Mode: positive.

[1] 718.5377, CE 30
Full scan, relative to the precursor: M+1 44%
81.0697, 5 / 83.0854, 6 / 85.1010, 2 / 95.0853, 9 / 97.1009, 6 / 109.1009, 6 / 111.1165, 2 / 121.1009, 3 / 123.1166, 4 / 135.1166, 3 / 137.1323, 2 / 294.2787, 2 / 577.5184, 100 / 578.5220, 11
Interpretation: PE 34:1, C39H76NO8P, [M+H]+; phosphatidylethanolamine by its class-specific fragments. Elutes at 14.0 min.
Assigned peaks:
81.0697 C6H9+
83.0854 C6H11+
95.0853 C7H11+
97.1009 C7H13+
109.1009 C8H13+
577.5184 C37H69O4+

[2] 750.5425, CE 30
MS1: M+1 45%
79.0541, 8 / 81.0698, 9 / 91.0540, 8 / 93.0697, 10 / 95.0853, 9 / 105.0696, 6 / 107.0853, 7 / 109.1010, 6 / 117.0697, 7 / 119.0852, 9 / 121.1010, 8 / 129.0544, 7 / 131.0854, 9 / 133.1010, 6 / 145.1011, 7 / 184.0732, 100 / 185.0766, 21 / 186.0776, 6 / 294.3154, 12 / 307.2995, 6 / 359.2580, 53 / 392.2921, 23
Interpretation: Ion formula C43H77NO7P+; adduct and structure open. Likely class: Glycerophospholipids. Elutes at 13.9 min.
Assigned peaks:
79.0541 C6H7+
81.0698 C6H9+
91.0540 C7H7+
93.0697 C7H9+
95.0853 C7H11+
105.0696 C8H9+
107.0853 C8H11+
109.1010 C8H13+
117.0697 C9H9+
119.0852 C9H11+
121.1010 C9H13+
129.0544 C6H9O3+
131.0854 C10H11+
133.1010 C10H13+
145.1011 C11H13+
184.0732 C5H15NO4P+
294.3154 C20H40N+
307.2995 C21H39O+
359.2580 C23H35O3+
392.2921 C20H43NO4P+

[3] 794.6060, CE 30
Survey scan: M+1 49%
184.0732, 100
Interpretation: Lipid: PC O-38:5 (C46H84NO7P, [M+H]+). Sum composition; the individual chains are not resolved. Elutes at 14.0 min.
Assigned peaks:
184.0732 C5H15NO4P+

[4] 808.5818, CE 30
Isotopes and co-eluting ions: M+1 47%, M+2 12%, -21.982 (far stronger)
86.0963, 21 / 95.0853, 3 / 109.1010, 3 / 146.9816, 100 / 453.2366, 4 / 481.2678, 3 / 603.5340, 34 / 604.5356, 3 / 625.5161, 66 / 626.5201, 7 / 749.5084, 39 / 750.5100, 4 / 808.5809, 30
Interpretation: Ion formula C44H84NNaO8P+; adduct and structure open. Likely class: Glycerophospholipids. Elutes at 14.1 min.
Assigned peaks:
86.0963 C5H12N+
146.9816 C2H5NaO4P+
603.5340 C39H71O4+
749.5084 C41H75NaO8P+
808.5809 C44H84NNaO8P+ (precursor)

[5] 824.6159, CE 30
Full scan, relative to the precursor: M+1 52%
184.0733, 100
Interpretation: Likely formula C47H86NO8P ([M+H]+, ion C47H87NO8P+). Likely class: Glycerophospholipids. Elutes at 13.8 min.
Assigned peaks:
184.0733 C5H15NO4P+

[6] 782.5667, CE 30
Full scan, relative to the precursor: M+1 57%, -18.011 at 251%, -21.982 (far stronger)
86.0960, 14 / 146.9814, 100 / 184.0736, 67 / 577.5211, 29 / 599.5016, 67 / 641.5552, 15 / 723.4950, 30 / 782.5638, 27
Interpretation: Ion formula C42H82NNaO8P+; adduct and structure open. Likely class: Glycerophospholipids. Elutes at 13.7 min.
Assigned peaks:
86.0960 C5H12N+
146.9814 C2H5NaO4P+
577.5211 C40H67NO+•
782.5638 C42H82NNaO8P+ (precursor)

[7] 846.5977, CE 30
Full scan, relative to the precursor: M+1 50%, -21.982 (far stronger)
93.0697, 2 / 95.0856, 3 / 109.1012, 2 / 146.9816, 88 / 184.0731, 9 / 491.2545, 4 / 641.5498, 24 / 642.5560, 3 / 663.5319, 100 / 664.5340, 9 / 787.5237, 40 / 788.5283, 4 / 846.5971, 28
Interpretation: Ion formula probably C47H86NNaO8P+. Elutes at 13.7 min.
Assigned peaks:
146.9816 C2H5NaO4P+
641.5498 C42H73O4+
787.5237 C44H77NaO8P+
846.5971 C47H86NNaO8P+ (precursor)

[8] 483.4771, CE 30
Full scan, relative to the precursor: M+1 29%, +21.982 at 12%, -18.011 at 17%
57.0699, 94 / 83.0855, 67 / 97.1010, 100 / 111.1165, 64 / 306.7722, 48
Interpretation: Ion formula probably C31H63O3+. Likely class: Fatty Acyls. Elutes at 14.0 min.
Assigned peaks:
57.0699 C4H9+
83.0855 C6H11+
97.1010 C7H13+
111.1165 C8H15+

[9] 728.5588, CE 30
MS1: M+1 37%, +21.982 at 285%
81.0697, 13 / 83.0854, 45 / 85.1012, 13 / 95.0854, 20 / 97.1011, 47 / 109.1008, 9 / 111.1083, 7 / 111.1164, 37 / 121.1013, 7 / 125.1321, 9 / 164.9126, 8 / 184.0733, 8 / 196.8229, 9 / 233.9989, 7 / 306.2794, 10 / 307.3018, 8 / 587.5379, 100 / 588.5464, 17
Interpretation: Ion formula C41H79NO7P+; adduct and structure open. Likely class: Glycerophospholipids. Elutes at 13.7 min.
Assigned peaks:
81.0697 C6H9+
83.0854 C6H11+
85.1012 C6H13+
95.0854 C7H11+
97.1011 C7H13+
109.1008 C8H13+
111.1164 C8H15+
121.1013 C9H13+
125.1321 C9H17+
184.0733 C5H15NO4P+
306.2794 C20H36NO+
587.5379 C39H71O3+
588.5464 C35H75NO3P+

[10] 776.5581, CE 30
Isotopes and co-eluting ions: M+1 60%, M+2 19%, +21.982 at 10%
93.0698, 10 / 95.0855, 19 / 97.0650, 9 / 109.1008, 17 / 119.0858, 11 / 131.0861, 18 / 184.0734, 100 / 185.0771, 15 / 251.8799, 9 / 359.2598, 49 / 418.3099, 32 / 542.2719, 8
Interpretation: Ion formula C45H79NO7P+; adduct and structure open. Likely class: Glycerophospholipids. Elutes at 13.7 min.
Assigned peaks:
93.0698 C7H9+
95.0855 C7H11+
97.0650 C6H9O+
109.1008 C8H13+
119.0858 C9H11+
131.0861 C10H11+
184.0734 C5H15NO4P+
359.2598 C26H33N+•
418.3099 C29H40NO+

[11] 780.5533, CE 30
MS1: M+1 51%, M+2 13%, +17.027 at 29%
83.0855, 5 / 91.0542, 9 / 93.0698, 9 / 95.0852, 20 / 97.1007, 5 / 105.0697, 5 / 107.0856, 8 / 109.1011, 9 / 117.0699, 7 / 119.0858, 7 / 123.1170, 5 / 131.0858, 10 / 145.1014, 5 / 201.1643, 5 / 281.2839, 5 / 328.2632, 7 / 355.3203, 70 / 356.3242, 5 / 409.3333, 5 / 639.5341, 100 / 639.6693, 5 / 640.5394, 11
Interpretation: [M+H]+ of PE 39:5, C44H78NO8P (rule-based lipid annotation). Elutes at 13.9 min.
Assigned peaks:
83.0855 C6H11+
91.0542 C7H7+
93.0698 C7H9+
95.0852 C7H11+
97.1007 C7H13+
105.0697 C8H9+
107.0856 C8H11+
109.1011 C8H13+
117.0699 C9H9+
119.0858 C9H11+
123.1170 C9H15+
131.0858 C10H11+
145.1014 C11H13+
201.1643 C15H21+
281.2839 C19H37O+
328.2632 C22H34NO+
355.3203 C22H43O3+
639.5341 C42H71O4+

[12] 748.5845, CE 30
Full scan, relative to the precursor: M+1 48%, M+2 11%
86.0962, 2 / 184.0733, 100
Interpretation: Likely formula C41H82NO8P ([M+H]+, ion C41H83NO8P+). Likely class: Glycerophospholipids. Elutes at 13.9 min.
Assigned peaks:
184.0733 C5H15NO4P+

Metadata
Source: Caenorhabditis elegans
Mass spectrometer: Thermo Orbitrap ID-X Tribrid
Genotype: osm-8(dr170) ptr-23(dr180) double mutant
Material: whole worms (day 1 adults)
Method: positive mode lipidomics, C18
Medium: NGM plates with OP50, 51 mM NaCl
Time: day 1 adult
Sample: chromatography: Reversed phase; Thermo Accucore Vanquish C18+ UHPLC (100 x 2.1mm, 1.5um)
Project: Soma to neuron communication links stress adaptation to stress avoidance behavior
